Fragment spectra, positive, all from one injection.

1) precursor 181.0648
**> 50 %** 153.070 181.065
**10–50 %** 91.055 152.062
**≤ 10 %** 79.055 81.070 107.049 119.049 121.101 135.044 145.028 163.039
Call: The ion is C13H9O+. RT 7.4 min.
Peak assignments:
- m/z 152.062 C12H8+•
- m/z 153.070 C12H9+ loss of CO
- m/z 181.065 C13H9O+ (precursor)
Structure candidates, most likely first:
- Fluorenone, O=C1c2ccccc2-c2ccccc21 as [M+H]+ (0.14)
- 4-phenylbenzoic-acid, O=C(O)c1ccc(-c2ccccc2)cc1 as [M+H-H2O]+ (0.04)
- 2-phenylbenzoic acid, O=C(O)c1ccccc1-c1ccccc1 as [M+H-H2O]+ (0.04)
- Phenalen-1-one, O=C1C=Cc2cccc3cccc1c23 as [M+H]+ (0.03)
- other (0.75)

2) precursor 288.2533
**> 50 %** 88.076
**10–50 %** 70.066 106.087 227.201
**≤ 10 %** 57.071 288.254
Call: Level 2: Lauryl diethanolamide | C16H33NO3 | [M+H]+ | CCCCCCCCCCCC(=O)N(CCO)CCO Branching and double-bond position are not determined by this spectrum. Belongs to Lipids and lipid-like molecules > Fatty Acyls. RT 7.4 min.
Peak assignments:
- m/z 70.066 C4H8N+
- m/z 88.076 C4H10NO+
- m/z 106.087 C4H12NO2+
- m/z 227.201 C14H27O2+ loss of C2H7NO
- m/z 288.254 C16H34NO3+ (precursor)

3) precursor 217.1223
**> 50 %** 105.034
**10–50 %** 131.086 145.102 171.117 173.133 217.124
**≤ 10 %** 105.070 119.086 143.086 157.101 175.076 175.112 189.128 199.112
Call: The ion is C14H17O2+. RT 7.5 min.
Peak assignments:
- m/z 105.034 C7H5O+
- m/z 105.070 C8H9+
- m/z 119.086 C9H11+ loss of C5H6O2
- m/z 131.086 C10H11+ loss of C4H6O2
- m/z 143.086 C11H11+ loss of C3H6O2
- m/z 145.102 C11H13+ loss of C3H4O2
- m/z 157.101 C12H13+ loss of C2H4O2
- m/z 171.117 C13H15+ loss of CH2O2
- m/z 173.133 C13H17+ loss of CO2
- m/z 175.076 C11H11O2+ loss of C3H6
- m/z 175.112 C12H15O+ loss of C2H2O
- m/z 189.128 C13H17O+ loss of CO
- m/z 199.112 C14H15O+ loss of H2O
- m/z 217.124 C14H17O2+ (precursor)

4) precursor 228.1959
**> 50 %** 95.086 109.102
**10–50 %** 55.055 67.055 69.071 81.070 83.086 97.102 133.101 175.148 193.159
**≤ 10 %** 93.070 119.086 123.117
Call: The ion is C13H26NO2+. Likely class: Fatty Acyls. RT 7.5 min.
Peak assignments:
- m/z 55.055 C4H7+
- m/z 67.055 C5H7+
- m/z 69.071 C5H9+
- m/z 81.070 C6H9+
- m/z 83.086 C6H11+
- m/z 93.070 C7H9+
- m/z 95.086 C7H11+
- m/z 97.102 C7H13+
- m/z 109.102 C8H13+
- m/z 119.086 C9H11+
- m/z 123.117 C9H15+
- m/z 133.101 C10H13+ loss of C3H13NO2
- m/z 175.148 C13H19+ loss of 2 H2O + NH3
- m/z 193.159 C13H21O+ loss of H2O + NH3

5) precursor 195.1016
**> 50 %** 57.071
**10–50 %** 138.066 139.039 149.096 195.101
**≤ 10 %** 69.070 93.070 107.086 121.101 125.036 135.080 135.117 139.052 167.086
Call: Ion C11H15O3+, likely [M+H]+ of C11H14O3; structure open. RT 7.6 min.
Peak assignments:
- m/z 57.071 C4H9+
- m/z 69.070 C5H9+
- m/z 93.070 C7H9+
- m/z 107.086 C8H11+ loss of C3H4O3
- m/z 121.101 C9H13+ loss of C2H2O3
- m/z 135.080 C9H11O+ loss of C2H4O2
- m/z 139.039 C7H7O3+ loss of C4H8
- m/z 149.096 C10H13O+ loss of CH2O2
- m/z 195.101 C11H15O3+ (precursor)

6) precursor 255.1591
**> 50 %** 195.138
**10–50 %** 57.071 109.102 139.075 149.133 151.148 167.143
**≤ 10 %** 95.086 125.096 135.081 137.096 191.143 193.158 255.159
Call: Ion C14H23O4+, likely [M+H]+ of C14H22O4; structure open. RT 7.7 min.
Peak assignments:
- m/z 57.071 C4H9+
- m/z 95.086 C7H11+
- m/z 109.102 C8H13+
- m/z 125.096 C8H13O+
- m/z 135.081 C9H11O+
- m/z 137.096 C9H13O+
- m/z 139.075 C8H11O2+
- m/z 149.133 C11H17+
- m/z 151.148 C11H19+
- m/z 167.143 C11H19O+ loss of C3H4O3
- m/z 191.143 C13H19O+ loss of CH2O2 + H2O
- m/z 193.158 C13H21O+ loss of CH2O3
- m/z 195.138 C12H19O2+ loss of C2H4O2
- m/z 255.159 C14H23O4+ (precursor)

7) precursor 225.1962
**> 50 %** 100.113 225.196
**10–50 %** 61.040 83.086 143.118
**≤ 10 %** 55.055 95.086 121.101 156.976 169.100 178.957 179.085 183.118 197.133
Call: Best structure, with high confidence: Dicyclohexylurea, O=C(NC1CCCCC1)NC1CCCCC1 (C13H24N2O, [M+H]+). RT 7.9 min.
Peak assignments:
- m/z 55.055 C4H7+
- m/z 83.086 C6H11+ from *C1CCCCC1
- m/z 95.086 C7H11+
- m/z 100.113 C6H14N+ from *NC1CCCCC1
- m/z 121.101 C9H13+
- m/z 143.118 C7H15N2O+ from *NC(=O)NC1CCCCC1
- m/z 225.196 C13H25N2O+ (precursor)
Structure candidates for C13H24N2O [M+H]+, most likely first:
- Dicyclohexylurea, O=C(NC1CCCCC1)NC1CCCCC1 (0.92)
- other (0.08)

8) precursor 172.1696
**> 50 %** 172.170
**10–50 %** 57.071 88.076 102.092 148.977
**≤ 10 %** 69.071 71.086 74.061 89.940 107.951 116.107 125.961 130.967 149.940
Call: Ion C10H22NO+, likely [M+H]+ of C10H21NO; structure open. RT 8.3 min.
Peak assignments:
- m/z 57.071 C4H9+
- m/z 69.071 C5H9+
- m/z 71.086 C5H11+
- m/z 74.061 C3H8NO+ loss of C7H14
- m/z 88.076 C4H10NO+ loss of C6H12
- m/z 102.092 C5H12NO+ loss of C5H10
- m/z 116.107 C6H14NO+ loss of C4H8
- m/z 172.170 C10H22NO+ (precursor)
Structure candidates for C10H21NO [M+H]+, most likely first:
- Decanamide, CCCCCCCCCC(N)=O (0.42)
- other (0.58)

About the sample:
Source given for the study: environmental samples
Instrument: Q Exactive
This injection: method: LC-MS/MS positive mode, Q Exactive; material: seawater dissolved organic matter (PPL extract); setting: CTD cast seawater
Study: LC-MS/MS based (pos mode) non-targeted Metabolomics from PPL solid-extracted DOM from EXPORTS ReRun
